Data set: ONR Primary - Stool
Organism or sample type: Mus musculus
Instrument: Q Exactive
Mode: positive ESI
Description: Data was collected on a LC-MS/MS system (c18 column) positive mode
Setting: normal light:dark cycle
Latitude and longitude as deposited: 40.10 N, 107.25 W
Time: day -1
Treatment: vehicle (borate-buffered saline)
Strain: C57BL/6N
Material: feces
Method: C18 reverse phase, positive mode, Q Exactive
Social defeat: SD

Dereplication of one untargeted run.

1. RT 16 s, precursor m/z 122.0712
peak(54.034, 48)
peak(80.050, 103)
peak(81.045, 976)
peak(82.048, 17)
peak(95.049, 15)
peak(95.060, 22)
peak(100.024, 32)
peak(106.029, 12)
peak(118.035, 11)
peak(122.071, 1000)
The ion is C6H8N3+.
Peak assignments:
- 122.071 = C6H8N3+ precursor
- 81.045 = C4H5N2+ (C2H3N lost)
- 80.050 = C5H6N+ (CH2N2 lost)
- 54.034 = C3H4N+ (C3H4N2 lost)

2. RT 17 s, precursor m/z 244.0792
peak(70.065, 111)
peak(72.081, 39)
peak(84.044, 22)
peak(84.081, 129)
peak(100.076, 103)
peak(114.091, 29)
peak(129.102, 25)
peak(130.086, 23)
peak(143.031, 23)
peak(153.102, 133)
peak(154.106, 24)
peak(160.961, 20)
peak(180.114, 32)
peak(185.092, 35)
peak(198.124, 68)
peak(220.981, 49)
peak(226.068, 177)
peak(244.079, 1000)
C8H15NNaO6+; most likely C8H15NO6 as [M+Na]+. No structure assigned. Class: Organooxygen compounds.
Possible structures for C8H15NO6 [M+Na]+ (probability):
- N-acetylglucosamine, CC(=O)NC1C(O)OC(CO)C(O)C1O (18%)
- N-Acetyl-D-Mannosamine, CC(=O)NC(C=O)C(O)C(O)C(O)CO (4%)
- something else (78%)
Peak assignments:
- 244.079 = C8H15NNaO6+ precursor
- 226.068 = C8H13NNaO5+ (H2O lost)
- 143.031 = C4H8NaO4+ (C4H7NO2 lost)
- 130.086 = C6H12NO2+ (C2H3NaO4 lost)
- 114.091 = C6H12NO+ (C2H3NaO5 lost)
- 100.076 = C5H10NO+ (C3H5NaO5 lost)
- 84.081 = C5H10N+ (C3H5NaO6 lost)
- 84.044 = C4H6NO+ (C4H9NaO5 lost)
- 72.081 = C4H10N+ (C4H5NaO6 lost)
- 70.065 = C4H8N+ (C4H7NaO6 lost)

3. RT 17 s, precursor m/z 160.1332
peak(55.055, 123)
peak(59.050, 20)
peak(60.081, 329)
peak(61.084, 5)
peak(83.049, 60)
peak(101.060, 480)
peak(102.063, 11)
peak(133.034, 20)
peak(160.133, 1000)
The ion is C8H18NO2+.
Peak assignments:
- 160.133 = C8H18NO2+ precursor
- 101.060 = C5H9O2+ (C3H9N lost)
- 83.049 = C5H7O+ (C3H11NO lost)
- 60.081 = C3H10N+ (C5H8O2 lost)
- 59.050 = C3H7O+ (C5H11NO lost)
- 55.055 = C4H7+ (C4H11NO2 lost)

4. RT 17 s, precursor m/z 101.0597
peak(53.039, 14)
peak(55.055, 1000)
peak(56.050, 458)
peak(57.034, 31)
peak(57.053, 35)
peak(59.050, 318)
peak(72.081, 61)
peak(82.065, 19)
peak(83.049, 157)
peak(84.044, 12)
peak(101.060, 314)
C5H9O2+; most likely C5H8O2 as [M+H]+. No structure assigned.
Possible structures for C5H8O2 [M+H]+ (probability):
- 5-valerolactone, O=C1CCCCO1 (25%)
- 4-pentenoic acid, C=CCCC(=O)O (5%)
- Gamma-Valerolactone, CC1CCC(=O)O1 (5%)
- Glutaraldehyde, O=CCCCC=O (3%)
- something else (62%)
Peak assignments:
- 101.060 = C5H9O2+ precursor
- 83.049 = C5H7O+ (H2O lost)
- 59.050 = C3H7O+ (C2H2O lost)
- 55.055 = C4H7+ (CH2O2 lost)

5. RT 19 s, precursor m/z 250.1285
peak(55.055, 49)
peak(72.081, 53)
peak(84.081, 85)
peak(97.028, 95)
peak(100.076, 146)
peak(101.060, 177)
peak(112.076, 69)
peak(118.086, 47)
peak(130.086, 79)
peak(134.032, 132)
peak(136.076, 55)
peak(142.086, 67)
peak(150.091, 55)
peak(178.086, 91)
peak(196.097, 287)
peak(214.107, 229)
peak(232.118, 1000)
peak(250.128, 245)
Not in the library, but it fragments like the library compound (CC(CO)NC(C=O)C(O)C(O)C(O)CO) offset by +12.0000 = +C. Formula C10H19NO6, [M+H]+. The scaffold is a hypothesis.
Peak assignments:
- 250.128 = C10H20NO6+ precursor
- 232.118 = C10H18NO5+ (H2O lost)
- 214.107 = C10H16NO4+ (2 H2O lost)
- 196.097 = C10H14NO3+ (3 H2O lost)
- 178.086 = C10H12NO2+ (H8O4 lost)
- 150.091 = C9H12NO+ (CH8O5 lost)
- 142.086 = C7H12NO2+ (C3H8O4 lost)
- 136.076 = C8H10NO+ (C2H10O5 lost)
- 130.086 = C6H12NO2+ (C4H8O4 lost)
- 118.086 = C5H12NO2+ (C5H8O4 lost)
- 112.076 = C6H10NO+ (C4H10O5 lost)
- 100.076 = C5H10NO+ (C5H10O5 lost)
- 97.028 = C5H5O2+ (C5H15NO4 lost)
- 84.081 = C5H10N+ (C5H10O6 lost)

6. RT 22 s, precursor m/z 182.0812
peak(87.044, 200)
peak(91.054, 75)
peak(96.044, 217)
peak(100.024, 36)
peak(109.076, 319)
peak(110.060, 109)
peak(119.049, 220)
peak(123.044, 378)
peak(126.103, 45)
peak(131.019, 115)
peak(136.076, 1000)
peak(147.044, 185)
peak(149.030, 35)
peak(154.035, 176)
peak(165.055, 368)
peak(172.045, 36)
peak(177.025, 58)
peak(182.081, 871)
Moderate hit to Tyrosine, c1(O)ccc(CC(N)C(=O)O)cc1; C9H11NO3 as [M+H]+. The formula is firmer than the structure. Compound class: Carboxylic acids and derivatives.
Peak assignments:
- 182.081 = C9H12NO3+ precursor
- 165.055 = C9H9O3+ (NH3 lost)
- 147.044 = C9H7O2+ (H2O + NH3 lost)
- 136.076 = C8H10NO+ (CH2O2 lost)
- 123.044 = C7H7O2+ (C2H5NO lost)
- 119.049 = C8H7O+ (CH5NO2 lost)
- 91.054 = C7H7+ (C2H5NO3 lost)

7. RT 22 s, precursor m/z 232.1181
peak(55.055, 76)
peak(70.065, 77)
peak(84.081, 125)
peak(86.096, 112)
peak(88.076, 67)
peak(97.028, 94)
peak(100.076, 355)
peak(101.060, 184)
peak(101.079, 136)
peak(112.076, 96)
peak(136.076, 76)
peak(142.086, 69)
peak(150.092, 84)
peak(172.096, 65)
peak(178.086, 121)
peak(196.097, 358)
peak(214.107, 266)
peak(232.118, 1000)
The ion is C10H18NO5+.
Peak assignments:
- 232.118 = C10H18NO5+ precursor
- 214.107 = C10H16NO4+ (H2O lost)
- 196.097 = C10H14NO3+ (2 H2O lost)
- 178.086 = C10H12NO2+ (3 H2O lost)
- 172.096 = C8H14NO3+ (C2H4O2 lost)
- 150.092 = C9H12NO+ (CH6O4 lost)
- 142.086 = C7H12NO2+ (C3H6O3 lost)
- 136.076 = C8H10NO+ (C2H8O4 lost)
- 112.076 = C6H10NO+ (C4H8O4 lost)
- 101.060 = C5H9O2+ (C5H9NO3 lost)
- 100.076 = C5H10NO+ (C5H8O4 lost)
- 97.028 = C5H5O2+ (C5H13NO3 lost)
- 88.076 = C4H10NO+ (C6H8O4 lost)
- 86.096 = C5H12N+ (C5H6O5 lost)
- 84.081 = C5H10N+ (C5H8O5 lost)
- 70.065 = C4H8N+ (C6H10O5 lost)
- 55.055 = C4H7+ (C6H11NO5 lost)

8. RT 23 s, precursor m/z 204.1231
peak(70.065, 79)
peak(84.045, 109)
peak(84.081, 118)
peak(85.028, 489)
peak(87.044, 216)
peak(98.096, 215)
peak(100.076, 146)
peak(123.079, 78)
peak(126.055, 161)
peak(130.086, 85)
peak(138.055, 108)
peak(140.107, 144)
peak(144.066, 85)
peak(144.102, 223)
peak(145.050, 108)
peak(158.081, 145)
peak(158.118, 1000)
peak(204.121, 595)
Unassigned.

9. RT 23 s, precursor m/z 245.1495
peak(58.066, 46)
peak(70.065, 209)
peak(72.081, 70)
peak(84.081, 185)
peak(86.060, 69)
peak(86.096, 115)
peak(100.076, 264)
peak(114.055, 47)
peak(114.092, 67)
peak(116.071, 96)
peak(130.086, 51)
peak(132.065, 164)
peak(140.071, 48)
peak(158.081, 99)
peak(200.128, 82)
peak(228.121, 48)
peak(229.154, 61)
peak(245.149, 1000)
Ion formula probably C11H21N2O4+.
Peak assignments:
- 245.149 = C11H21N2O4+ precursor
- 200.128 = C10H18NO3+ (CH3NO lost)
- 158.081 = C7H12NO3+ (C4H9NO lost)
- 140.071 = C7H10NO2+ (C4H11NO2 lost)
- 132.065 = C5H10NO3+ (C6H11NO lost)
- 130.086 = C6H12NO2+ (C5H9NO2 lost)
- 116.071 = C5H10NO2+ (C6H11NO2 lost)
- 114.092 = C6H12NO+ (C5H9NO3 lost)
- 114.055 = C5H8NO2+ (C6H13NO2 lost)
- 100.076 = C5H10NO+ (C6H11NO3 lost)
- 86.096 = C5H12N+ (C6H9NO4 lost)
- 86.060 = C4H8NO+ (C7H13NO3 lost)
- 84.081 = C5H10N+ (C6H11NO4 lost)
- 72.081 = C4H10N+ (C7H11NO4 lost)
- 70.065 = C4H8N+ (C7H13NO4 lost)
- 58.066 = C3H8N+ (C8H13NO4 lost)

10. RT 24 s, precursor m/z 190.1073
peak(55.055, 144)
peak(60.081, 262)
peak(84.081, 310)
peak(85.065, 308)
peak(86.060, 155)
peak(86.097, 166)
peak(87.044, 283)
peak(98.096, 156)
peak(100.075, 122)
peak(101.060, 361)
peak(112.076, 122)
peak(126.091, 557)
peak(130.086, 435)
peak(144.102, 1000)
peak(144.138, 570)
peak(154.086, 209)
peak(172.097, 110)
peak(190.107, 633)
The ion is C8H16NO4+. Class: Carboxylic acids and derivatives.
Peak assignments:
- 190.107 = C8H16NO4+ precursor
- 172.097 = C8H14NO3+ (H2O lost)
- 154.086 = C8H12NO2+ (2 H2O lost)
- 144.102 = C7H14NO2+ (CH2O2 lost)
- 130.086 = C6H12NO2+ (C2H4O2 lost)
- 126.091 = C7H12NO+ (CH2O2 + H2O lost)
- 112.076 = C6H10NO+ (C2H6O3 lost)
- 101.060 = C5H9O2+ (C3H7NO2 lost)
- 100.075 = C5H10NO+ (C3H6O3 lost)
- 98.096 = C6H12N+ (C2H4O4 lost)
- 87.044 = C4H7O2+ (C4H9NO2 lost)
- 86.097 = C5H12N+ (C3H4O4 lost)
- 86.060 = C4H8NO+ (C4H8O3 lost)
- 85.065 = C5H9O+ (C3H7NO3 lost)
- 84.081 = C5H10N+ (C3H6O4 lost)
- 60.081 = C3H10N+ (C5H6O4 lost)
- 55.055 = C4H7+ (C4H9NO4 lost)

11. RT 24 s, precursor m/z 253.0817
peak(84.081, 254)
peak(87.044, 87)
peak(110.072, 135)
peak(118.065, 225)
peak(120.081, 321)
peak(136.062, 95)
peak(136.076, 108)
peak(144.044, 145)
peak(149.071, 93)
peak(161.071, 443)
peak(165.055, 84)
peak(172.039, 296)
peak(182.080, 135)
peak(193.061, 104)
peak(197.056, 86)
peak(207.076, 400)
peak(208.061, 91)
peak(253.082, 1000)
C11H13N2O5+; most likely C11H12N2O5 as [M+H]+. No structure assigned. Class: Carboxylic acids and derivatives.
Possible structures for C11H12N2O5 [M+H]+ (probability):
- NC(=O)C(=O)NC(Cc1ccc(O)cc1)C(=O)O (in silico) (11%)
- something else (89%)
Peak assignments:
- 253.082 = C11H13N2O5+ precursor
- 208.061 = C10H10NO4+ (CH3NO lost)
- 207.076 = C10H11N2O3+ (CH2O2 lost)
- 197.056 = C8H9N2O4+ (C3H4O lost)
- 193.061 = C9H9N2O3+ (C2H4O2 lost)
- 182.080 = C9H12NO3+ (C2HNO2 lost)
- 172.039 = C10H6NO2+ (CH7NO3 lost)
- 165.055 = C9H9O3+ (C2H4N2O2 lost)
- 161.071 = C9H9N2O+ (C2H4O4 lost)
- 149.071 = C8H9N2O+ (C3H4O4 lost)
- 144.044 = C9H6NO+ (C2H7NO4 lost)
- 136.076 = C8H10NO+ (C3H3NO4 lost)
- 120.081 = C8H10N+ (C3H3NO5 lost)
- 118.065 = C8H8N+ (C3H5NO5 lost)
- 87.044 = C4H7O2+ (C7H6N2O3 lost)
- 84.081 = C5H10N+ (C6H3NO5 lost)

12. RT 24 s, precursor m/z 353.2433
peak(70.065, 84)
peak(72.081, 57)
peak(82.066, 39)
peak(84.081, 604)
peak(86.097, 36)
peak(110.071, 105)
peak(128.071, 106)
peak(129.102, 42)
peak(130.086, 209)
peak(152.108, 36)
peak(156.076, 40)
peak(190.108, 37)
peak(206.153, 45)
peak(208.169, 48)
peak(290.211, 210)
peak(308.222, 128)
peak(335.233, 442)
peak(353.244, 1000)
The ion is C19H33N2O4+. Class: Carboxylic acids and derivatives.
Possible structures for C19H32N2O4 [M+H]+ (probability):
- CC(C)CC(=NCCCCC(N)C(=O)O)C1=C(O)CC(C)(C)CC1=O (35%)
- something else (65%)
Peak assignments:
- 353.244 = C19H33N2O4+ precursor
- 335.233 = C19H31N2O3+ (H2O lost)
- 308.222 = C18H30NO3+ (CH3NO lost)
- 290.211 = C18H28NO2+ (CH5NO2 lost)
- 208.169 = C13H22NO+ (C6H11NO3 lost)
- 206.153 = C13H20NO+ (C6H13NO3 lost)
- 190.108 = C8H16NO4+ (C11H17N lost)
- 152.108 = C9H14NO+
- 130.086 = C6H12NO2+
- 129.102 = C6H13N2O+
- 128.071 = C6H10NO2+
- 86.097 = C5H12N+
- 84.081 = C5H10N+
- 82.066 = C5H8N+
- 72.081 = C4H10N+
- 70.065 = C4H8N+

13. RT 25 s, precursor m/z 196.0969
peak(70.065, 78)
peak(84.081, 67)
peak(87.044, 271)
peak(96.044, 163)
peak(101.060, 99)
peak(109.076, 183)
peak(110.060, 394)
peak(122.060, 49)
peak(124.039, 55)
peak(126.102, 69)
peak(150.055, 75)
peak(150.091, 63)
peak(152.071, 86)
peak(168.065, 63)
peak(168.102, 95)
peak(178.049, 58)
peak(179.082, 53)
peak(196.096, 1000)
The ion is C10H14NO3+.
Peak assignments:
- 196.096 = C10H14NO3+ precursor
- 168.102 = C9H14NO2+ (CO lost)
- 168.065 = C8H10NO3+ (C2H4 lost)
- 152.071 = C8H10NO2+ (C2H4O lost)
- 150.091 = C9H12NO+ (CH2O2 lost)
- 150.055 = C8H8NO2+ (C2H6O lost)
- 124.039 = C6H6NO2+ (C4H8O lost)
- 122.060 = C7H8NO+ (C3H6O2 lost)
- 110.060 = C6H8NO+ (C4H6O2 lost)
- 101.060 = C5H9O2+ (C5H5NO lost)
- 96.044 = C5H6NO+ (C5H8O2 lost)
- 87.044 = C4H7O2+ (C6H7NO lost)
- 84.081 = C5H10N+ (C5H4O3 lost)
- 70.065 = C4H8N+ (C6H6O3 lost)

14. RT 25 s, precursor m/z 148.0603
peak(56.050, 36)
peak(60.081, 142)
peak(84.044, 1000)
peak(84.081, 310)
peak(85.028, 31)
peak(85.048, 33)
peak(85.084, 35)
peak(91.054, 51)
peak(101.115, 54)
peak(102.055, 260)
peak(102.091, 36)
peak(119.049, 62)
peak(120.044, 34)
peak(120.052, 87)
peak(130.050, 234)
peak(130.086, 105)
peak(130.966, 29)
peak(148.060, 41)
Tentative: glutamic acid (C5H9NO4, [M+H]+), NC(CCC(=O)O)C(=O)O, or a close isomer. Belongs to Organic acids and derivatives > Carboxylic acids and derivatives.
Peak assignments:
- 148.060 = C5H10NO4+ precursor
- 130.050 = C5H8NO3+ (H2O lost)
- 102.055 = C4H8NO2+ (CH2O2 lost)
- 85.028 = C4H5O2+ (CH5NO2 lost)
- 84.044 = C4H6NO+ (CH2O2 + H2O lost)
- 56.050 = C3H6N+ (C2H4O4 lost)

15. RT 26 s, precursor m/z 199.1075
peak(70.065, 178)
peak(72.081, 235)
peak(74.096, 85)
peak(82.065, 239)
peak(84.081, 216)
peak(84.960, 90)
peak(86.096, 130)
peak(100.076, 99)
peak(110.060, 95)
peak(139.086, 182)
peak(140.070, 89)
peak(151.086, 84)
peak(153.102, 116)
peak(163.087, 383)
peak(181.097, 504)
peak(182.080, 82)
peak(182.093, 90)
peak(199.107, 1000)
The ion is C9H15N2O3+.
Peak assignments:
- 199.107 = C9H15N2O3+ precursor
- 181.097 = C9H13N2O2+ (H2O lost)
- 163.087 = C9H11N2O+ (2 H2O lost)
- 153.102 = C8H13N2O+ (CH2O2 lost)
- 151.086 = C8H11N2O+ (CH4O2 lost)
- 140.070 = C7H10NO2+ (C2H5NO lost)
- 139.086 = C7H11N2O+ (C2H4O2 lost)
- 110.060 = C6H8NO+ (C3H7NO2 lost)
- 100.076 = C5H10NO+ (C4H5NO2 lost)
- 86.096 = C5H12N+ (C4H3NO3 lost)
- 84.081 = C5H10N+ (C4H5NO3 lost)
- 82.065 = C5H8N+ (C4H7NO3 lost)
- 74.096 = C4H12N+ (C5H3NO3 lost)
- 72.081 = C4H10N+ (C5H5NO3 lost)
- 70.065 = C4H8N+ (C5H7NO3 lost)

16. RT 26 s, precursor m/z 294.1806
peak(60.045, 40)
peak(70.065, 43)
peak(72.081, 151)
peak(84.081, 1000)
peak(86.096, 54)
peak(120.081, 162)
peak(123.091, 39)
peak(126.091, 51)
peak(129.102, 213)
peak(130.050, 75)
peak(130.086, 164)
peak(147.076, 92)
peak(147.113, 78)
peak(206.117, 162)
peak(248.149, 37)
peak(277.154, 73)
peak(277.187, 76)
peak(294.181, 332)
C15H24N3O3+; most likely C15H23N3O3 as [M+H]+. No structure assigned. Class: Carboxylic acids and derivatives.
Possible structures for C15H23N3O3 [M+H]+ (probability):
- Lysylphenylalanine, NCCCCC(N)C(=O)NC(Cc1ccccc1)C(=O)O (47%)
- phenylalanyllysine, NCCCCC(NC(=O)C(N)Cc1ccccc1)C(=O)O (11%)
- something else (42%)
Peak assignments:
- 294.181 = C15H24N3O3+ precursor
- 277.154 = C15H21N2O3+ (NH3 lost)
- 206.117 = C12H16NO2+ (C3H8N2O lost)
- 147.113 = C6H15N2O2+ (C9H9NO lost)
- 147.076 = C5H11N2O3+ (C10H13N lost)
- 130.086 = C6H12NO2+ (C9H12N2O lost)
- 130.050 = C5H8NO3+ (C10H16N2 lost)
- 129.102 = C6H13N2O+ (C9H11NO2 lost)
- 126.091 = C7H12NO+ (C8H12N2O2 lost)
- 120.081 = C8H10N+ (C7H14N2O3 lost)
- 86.096 = C5H12N+
- 84.081 = C5H10N+
- 72.081 = C4H10N+
- 70.065 = C4H8N+

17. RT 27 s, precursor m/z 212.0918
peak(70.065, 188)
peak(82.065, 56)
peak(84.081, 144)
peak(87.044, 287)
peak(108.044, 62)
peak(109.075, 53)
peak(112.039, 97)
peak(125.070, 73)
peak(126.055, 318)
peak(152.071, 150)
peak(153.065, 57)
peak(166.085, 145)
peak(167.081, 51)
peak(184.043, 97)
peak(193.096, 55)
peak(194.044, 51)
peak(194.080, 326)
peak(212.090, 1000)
C10H14NO4+; most likely C10H13NO4 as [M+H]+. No structure assigned.
Possible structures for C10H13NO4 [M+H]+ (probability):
- 4-[2-formyl-5-(hydroxymethyl)pyrrol-1-yl]butanoic acid, O=Cc1ccc(CO)n1CCCC(=O)O (14%)
- something else (86%)
Peak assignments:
- 212.090 = C10H14NO4+ precursor
- 194.080 = C10H12NO3+ (H2O lost)
- 152.071 = C8H10NO2+ (C2H4O2 lost)
- 126.055 = C6H8NO2+ (C4H6O2 lost)
- 112.039 = C5H6NO2+ (C5H8O2 lost)
- 108.044 = C6H6NO+ (C4H8O3 lost)
- 87.044 = C4H7O2+ (C6H7NO2 lost)
- 84.081 = C5H10N+ (C5H4O4 lost)
- 82.065 = C5H8N+ (C5H6O4 lost)
- 70.065 = C4H8N+ (C6H6O4 lost)

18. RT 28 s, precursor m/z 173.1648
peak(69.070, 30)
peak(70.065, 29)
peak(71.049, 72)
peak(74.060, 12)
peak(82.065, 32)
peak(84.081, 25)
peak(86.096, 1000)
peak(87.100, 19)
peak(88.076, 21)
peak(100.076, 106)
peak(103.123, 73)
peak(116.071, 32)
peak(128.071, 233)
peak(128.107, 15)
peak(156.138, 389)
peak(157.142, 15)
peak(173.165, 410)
C9H21N2O+; most likely C9H20N2O as [M+H]+. No structure assigned. Class: Carboximidic acids and derivatives.
Possible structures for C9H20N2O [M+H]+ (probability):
- N-(5-aminopentyl)butanamide, CCCC(=O)NCCCCCN (in silico) (11%)
- N-(5-aminopentyl)-2-methylpropanamide, CC(C)C(=O)NCCCCCN (5%)
- something else (84%)
Peak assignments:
- 173.165 = C9H21N2O+ precursor
- 156.138 = C9H18NO+ (NH3 lost)
- 103.123 = C5H15N2+ (C4H6O lost)
- 100.076 = C5H10NO+ (C4H11N lost)
- 86.096 = C5H12N+ (C4H9NO lost)
- 71.049 = C4H7O+ (C5H14N2 lost)

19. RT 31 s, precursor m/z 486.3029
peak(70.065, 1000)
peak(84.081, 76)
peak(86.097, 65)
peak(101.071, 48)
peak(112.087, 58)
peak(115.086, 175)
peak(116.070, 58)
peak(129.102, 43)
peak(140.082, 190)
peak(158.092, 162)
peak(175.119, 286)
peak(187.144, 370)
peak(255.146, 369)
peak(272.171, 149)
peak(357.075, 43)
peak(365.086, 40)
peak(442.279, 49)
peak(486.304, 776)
C21H40N7O6+; most likely C21H39N7O6 as [M+H]+. No structure assigned. Class: Polypeptides.
Peak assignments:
- 486.304 = C21H40N7O6+ precursor
- 272.171 = C11H22N5O3+
- 255.146 = C11H19N4O3+
- 187.144 = C9H19N2O2+
- 175.119 = C6H15N4O2+
- 158.092 = C6H12N3O2+
- 140.082 = C6H10N3O+
- 129.102 = C6H13N2O+
- 116.070 = C5H10NO2+
- 115.086 = C5H11N2O+
- 112.087 = C5H10N3+
- 101.071 = C4H9N2O+
- 86.097 = C5H12N+
- 84.081 = C5H10N+
- 70.065 = C4H8N+

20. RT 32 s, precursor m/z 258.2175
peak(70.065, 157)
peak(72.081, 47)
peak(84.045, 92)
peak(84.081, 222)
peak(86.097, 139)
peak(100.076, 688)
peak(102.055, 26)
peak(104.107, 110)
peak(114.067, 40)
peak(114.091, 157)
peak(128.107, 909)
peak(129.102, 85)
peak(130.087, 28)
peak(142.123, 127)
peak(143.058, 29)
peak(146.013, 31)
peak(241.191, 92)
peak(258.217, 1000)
C13H28N3O2+; most likely C13H27N3O2 as [M+H]+. No structure assigned.
Possible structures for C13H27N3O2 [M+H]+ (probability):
- CCCC(=O)NCCCCNCCCNC(C)=O (in silico) (12%)
- CCCC(=O)NCCCNCCCCNC(C)=O (in silico) (7%)
- something else (81%)
Peak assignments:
- 258.217 = C13H28N3O2+ precursor
- 241.191 = C13H25N2O2+ (NH3 lost)
- 142.123 = C8H16NO+ (C5H12N2O lost)
- 129.102 = C6H13N2O+ (C7H15NO lost)
- 128.107 = C7H14NO+ (C6H14N2O lost)
- 114.091 = C6H12NO+ (C7H16N2O lost)
- 114.067 = C4H8N3O+ (C9H20O lost)
- 104.107 = C5H14NO+ (C8H14N2O lost)
- 100.076 = C5H10NO+ (C8H18N2O lost)
- 86.097 = C5H12N+ (C8H16N2O2 lost)
- 84.081 = C5H10N+ (C8H18N2O2 lost)
- 84.045 = C4H6NO+ (C9H22N2O lost)
- 72.081 = C4H10N+ (C9H18N2O2 lost)
- 70.065 = C4H8N+ (C9H20N2O2 lost)

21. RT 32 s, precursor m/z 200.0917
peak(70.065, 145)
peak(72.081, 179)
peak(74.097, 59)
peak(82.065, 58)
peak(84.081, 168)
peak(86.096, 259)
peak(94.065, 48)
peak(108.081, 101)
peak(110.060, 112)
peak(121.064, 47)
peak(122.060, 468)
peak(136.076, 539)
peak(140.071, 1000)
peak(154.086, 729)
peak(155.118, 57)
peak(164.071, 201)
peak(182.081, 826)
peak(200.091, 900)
The ion is C9H14NO4+.
Peak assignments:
- 200.091 = C9H14NO4+ precursor
- 182.081 = C9H12NO3+ (H2O lost)
- 164.071 = C9H10NO2+ (2 H2O lost)
- 154.086 = C8H12NO2+ (CH2O2 lost)
- 140.071 = C7H10NO2+ (C2H4O2 lost)
- 136.076 = C8H10NO+ (CH2O2 + H2O lost)
- 122.060 = C7H8NO+ (C2H6O3 lost)
- 121.064 = C8H9O+ (CH5NO3 lost)
- 110.060 = C6H8NO+ (C3H6O3 lost)
- 108.081 = C7H10N+ (C2H4O4 lost)
- 94.065 = C6H8N+ (C3H6O4 lost)
- 86.096 = C5H12N+ (C4H2O4 lost)
- 84.081 = C5H10N+ (C4H4O4 lost)
- 82.065 = C5H8N+ (C4H6O4 lost)
- 72.081 = C4H10N+ (C5H4O4 lost)
- 70.065 = C4H8N+ (C5H6O4 lost)

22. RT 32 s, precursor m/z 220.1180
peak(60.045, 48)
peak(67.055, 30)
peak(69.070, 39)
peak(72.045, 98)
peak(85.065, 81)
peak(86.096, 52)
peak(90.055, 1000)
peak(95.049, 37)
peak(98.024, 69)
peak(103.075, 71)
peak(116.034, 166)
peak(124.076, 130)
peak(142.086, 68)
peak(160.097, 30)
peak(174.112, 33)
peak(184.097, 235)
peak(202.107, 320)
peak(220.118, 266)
Neutral formula C9H17NO5 ([M+H]+); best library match pantothenic acid, SMILES CC(C)(CO)C(O)C(=O)NCCC(=O)O. Belongs to Organooxygen compounds.
Peak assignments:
- 220.118 = C9H18NO5+ precursor
- 202.107 = C9H16NO4+ (H2O lost)
- 184.097 = C9H14NO3+ (2 H2O lost)
- 174.112 = C8H16NO3+ (CH2O2 lost)
- 160.097 = C7H14NO3+ (piece *CNC(=O)C(O)C(C)(C)CO)
- 142.086 = C7H12NO2+ (C2H6O3 lost)
- 124.076 = C7H10NO+ (C2H8O4 lost)
- 116.034 = C4H6NO3+ (piece *C(=O)NCCC(=O)O)
- 103.075 = C5H11O2+ (piece *C(O)C(C)(C)CO)
- 98.024 = C4H4NO2+ (C5H14O3 lost)
- 95.049 = C6H7O+ (C3H11NO4 lost)
- 90.055 = C3H8NO2+ (C6H10O3 lost)
- 86.096 = C5H12N+ (C4H6O5 lost)
- 85.065 = C5H9O+ (C4H9NO4 lost)
- 72.045 = C3H6NO+ (C6H12O4 lost)
- 69.070 = C5H9+ (C4H9NO5 lost)
- 67.055 = C5H7+ (C4H11NO5 lost)

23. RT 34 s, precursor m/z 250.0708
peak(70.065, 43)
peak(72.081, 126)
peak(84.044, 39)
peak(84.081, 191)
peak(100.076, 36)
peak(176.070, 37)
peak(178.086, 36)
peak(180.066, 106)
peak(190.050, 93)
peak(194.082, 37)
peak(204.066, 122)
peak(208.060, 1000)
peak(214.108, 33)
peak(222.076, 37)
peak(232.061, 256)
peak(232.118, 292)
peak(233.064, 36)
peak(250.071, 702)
The ion is C12H12NO5+.
Peak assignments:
- 250.071 = C12H12NO5+ precursor
- 232.061 = C12H10NO4+ (H2O lost)
- 208.060 = C10H10NO4+ (C2H2O lost)
- 204.066 = C11H10NO3+ (CH2O2 lost)
- 190.050 = C10H8NO3+ (C2H4O2 lost)
- 180.066 = C9H10NO3+ (C3H2O2 lost)
- 70.065 = C4H8N+ (C8H4O5 lost)

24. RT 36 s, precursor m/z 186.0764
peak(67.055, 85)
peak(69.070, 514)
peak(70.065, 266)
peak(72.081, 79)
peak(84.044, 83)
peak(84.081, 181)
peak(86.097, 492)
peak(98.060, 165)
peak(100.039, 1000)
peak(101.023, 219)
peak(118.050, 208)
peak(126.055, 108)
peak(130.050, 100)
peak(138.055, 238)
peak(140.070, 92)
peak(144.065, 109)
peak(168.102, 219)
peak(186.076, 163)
The ion is C8H12NO4+.
Peak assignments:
- 186.076 = C8H12NO4+ precursor
- 144.065 = C6H10NO3+ (C2H2O lost)
- 140.070 = C7H10NO2+ (CH2O2 lost)
- 138.055 = C7H8NO2+ (CH4O2 lost)
- 130.050 = C5H8NO3+ (C3H4O lost)
- 126.055 = C6H8NO2+ (C2H4O2 lost)
- 118.050 = C4H8NO3+ (C4H4O lost)
- 101.023 = C4H5O3+ (C4H7NO lost)
- 100.039 = C4H6NO2+ (C4H6O2 lost)
- 98.060 = C5H8NO+ (C3H4O3 lost)
- 86.097 = C5H12N+ (C3O4 lost)
- 84.081 = C5H10N+ (C3H2O4 lost)
- 84.044 = C4H6NO+ (C4H6O3 lost)
- 72.081 = C4H10N+ (C4H2O4 lost)
- 70.065 = C4H8N+ (C4H4O4 lost)
- 69.070 = C5H9+ (C3H3NO4 lost)
- 67.055 = C5H7+ (C3H5NO4 lost)

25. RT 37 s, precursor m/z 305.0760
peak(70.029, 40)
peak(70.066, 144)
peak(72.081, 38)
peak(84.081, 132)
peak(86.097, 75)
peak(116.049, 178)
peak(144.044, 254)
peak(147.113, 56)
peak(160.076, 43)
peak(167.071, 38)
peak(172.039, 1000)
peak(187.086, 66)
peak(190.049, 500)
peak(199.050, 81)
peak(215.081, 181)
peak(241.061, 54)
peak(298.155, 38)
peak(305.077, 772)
C14H13N2O6+; most likely C14H12N2O6 as [M+H]+. No structure assigned. Class: Carboxylic acids and derivatives.
Possible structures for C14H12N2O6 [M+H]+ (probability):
- 2-(2-oxo-1,2-dihydroquinoline-4-carboxamido)succinic acid, O=C(O)CC(NC(=O)c1cc(O)nc2ccccc12)C(=O)O (18%)
- something else (82%)
Peak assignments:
- 305.077 = C14H13N2O6+ precursor
- 241.061 = C13H9N2O3+ (CH2O2 + H2O lost)
- 215.081 = C12H11N2O2+ (C2H2O4 lost)
- 199.050 = C11H7N2O2+ (C3H6O4 lost)
- 190.049 = C10H8NO3+ (C4H5NO3 lost)
- 187.086 = C11H11N2O+ (C3H2O5 lost)
- 172.039 = C10H6NO2+ (C4H7NO4 lost)
- 160.076 = C10H10NO+ (C4H3NO5 lost)
- 144.044 = C9H6NO+ (C5H7NO5 lost)
- 116.049 = C8H6N+ (C6H7NO6 lost)
- 70.066 = C4H8N+
- 70.029 = C3H4NO+

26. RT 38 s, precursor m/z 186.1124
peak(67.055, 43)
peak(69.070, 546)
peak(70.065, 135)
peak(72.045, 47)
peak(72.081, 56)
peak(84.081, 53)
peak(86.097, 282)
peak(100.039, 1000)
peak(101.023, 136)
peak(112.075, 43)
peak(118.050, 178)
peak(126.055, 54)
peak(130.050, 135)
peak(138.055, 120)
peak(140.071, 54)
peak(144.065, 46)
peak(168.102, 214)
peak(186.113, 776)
The ion is C9H16NO3+.
Peak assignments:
- 186.113 = C9H16NO3+ precursor
- 168.102 = C9H14NO2+ (H2O lost)
- 144.065 = C6H10NO3+ (C3H6 lost)
- 140.071 = C7H10NO2+ (C2H6O lost)
- 138.055 = C7H8NO2+ (C2H8O lost)
- 130.050 = C5H8NO3+ (C4H8 lost)
- 126.055 = C6H8NO2+ (C3H8O lost)
- 118.050 = C4H8NO3+ (C5H8 lost)
- 112.075 = C6H10NO+ (C3H6O2 lost)
- 101.023 = C4H5O3+ (C5H11N lost)
- 100.039 = C4H6NO2+ (C5H10O lost)
- 86.097 = C5H12N+ (C4H4O3 lost)
- 84.081 = C5H10N+ (C4H6O3 lost)
- 72.081 = C4H10N+ (C5H6O3 lost)
- 72.045 = C3H6NO+ (C6H10O2 lost)
- 70.065 = C4H8N+ (C5H8O3 lost)
- 69.070 = C5H9+ (C4H7NO3 lost)
- 67.055 = C5H7+ (C4H9NO3 lost)

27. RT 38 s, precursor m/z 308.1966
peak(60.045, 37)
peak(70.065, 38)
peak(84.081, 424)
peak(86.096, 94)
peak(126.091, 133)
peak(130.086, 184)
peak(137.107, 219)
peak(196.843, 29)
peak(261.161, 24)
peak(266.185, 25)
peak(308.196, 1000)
The ion is C16H26N3O3+. Class: Carboxylic acids and derivatives.
Possible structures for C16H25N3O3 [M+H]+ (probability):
- CC(=O)NC(CCCCn1c(C)nc2c1CCCC2)C(=O)O (in silico) (9%)
- CC(=O)NC(CCCCn1ccnc1C1CCCC1)C(=O)O (in silico) (4%)
- something else (87%)
Peak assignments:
- 308.196 = C16H26N3O3+ precursor
- 137.107 = C8H13N2+ (C8H13NO3 lost)
- 130.086 = C6H12NO2+ (C10H14N2O lost)
- 126.091 = C7H12NO+ (C9H14N2O2 lost)
- 86.096 = C5H12N+
- 84.081 = C5H10N+
- 70.065 = C4H8N+
- 60.045 = C2H6NO+

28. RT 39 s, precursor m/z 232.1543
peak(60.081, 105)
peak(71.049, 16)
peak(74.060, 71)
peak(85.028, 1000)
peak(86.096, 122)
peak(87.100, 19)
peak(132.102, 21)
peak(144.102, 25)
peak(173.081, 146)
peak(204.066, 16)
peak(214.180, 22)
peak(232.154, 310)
[M]+ of CAR 4:0, C11H22NO4; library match, given at the level the spectrum supports. (acylcarnitine).
Peak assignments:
- 232.154 = C11H22NO4+ precursor
- 173.081 = C8H13O4+ (C3H9N lost)
- 144.102 = C7H14NO2+ (C4H8O2 lost)
- 85.028 = C4H5O2+ (C7H17NO2 lost)
- 71.049 = C4H7O+ (C7H15NO3 lost)
- 60.081 = C3H10N+ (C8H12O4 lost)

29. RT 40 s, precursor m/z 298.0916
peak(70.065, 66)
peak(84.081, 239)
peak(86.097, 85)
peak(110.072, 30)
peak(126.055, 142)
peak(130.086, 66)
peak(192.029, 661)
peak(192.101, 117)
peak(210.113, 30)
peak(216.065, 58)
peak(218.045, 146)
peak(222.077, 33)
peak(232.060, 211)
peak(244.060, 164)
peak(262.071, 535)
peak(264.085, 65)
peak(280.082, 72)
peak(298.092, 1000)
C13H16NO7+; most likely C13H15NO7 as [M+H]+. No structure assigned.
Peak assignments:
- 298.092 = C13H16NO7+ precursor
- 280.082 = C13H14NO6+ (H2O lost)
- 262.071 = C13H12NO5+ (2 H2O lost)
- 244.060 = C13H10NO4+ (3 H2O lost)
- 232.060 = C12H10NO4+ (CH6O3 lost)
- 218.045 = C11H8NO4+ (C2H8O3 lost)
- 216.065 = C12H10NO3+ (CH6O4 lost)
- 210.113 = C11H16NO3+ (C2O4 lost)
- 192.029 = C9H6NO4+ (C4H10O3 lost)
- 130.086 = C6H12NO2+ (C7H4O5 lost)
- 126.055 = C6H8NO2+ (C7H8O5 lost)
- 86.097 = C5H12N+
- 84.081 = C5H10N+
- 70.065 = C4H8N+
